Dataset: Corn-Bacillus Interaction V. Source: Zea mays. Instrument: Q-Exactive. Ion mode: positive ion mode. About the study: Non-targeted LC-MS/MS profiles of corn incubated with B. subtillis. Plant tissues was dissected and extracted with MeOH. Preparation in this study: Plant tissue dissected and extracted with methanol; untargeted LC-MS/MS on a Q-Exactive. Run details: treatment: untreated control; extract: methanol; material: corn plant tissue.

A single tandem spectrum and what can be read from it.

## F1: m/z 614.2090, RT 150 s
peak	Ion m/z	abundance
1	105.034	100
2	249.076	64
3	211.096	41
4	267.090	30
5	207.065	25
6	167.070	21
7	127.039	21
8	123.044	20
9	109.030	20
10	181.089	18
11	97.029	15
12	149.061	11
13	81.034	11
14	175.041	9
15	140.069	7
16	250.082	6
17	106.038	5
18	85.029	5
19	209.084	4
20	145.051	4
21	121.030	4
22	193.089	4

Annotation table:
F1 (614.2090): Ion formula C27H36NO15+; adduct and structure open. Estimated probability 0.96.
Fragment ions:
- 267.090 = C16H13NO3+•
- 249.076 = C13H13O5+
- 211.096 = C11H15O4+
- 207.065 = C11H11O4+
- 181.089 = C13H11N+•
- 167.070 = C9H11O3+
- 127.039 = C6H7O3+
- 123.044 = C7H7O2+
- 105.034 = C7H5O+
- 97.029 = C5H5O2+
- 85.029 = C4H5O2+
- 81.034 = C5H5O+
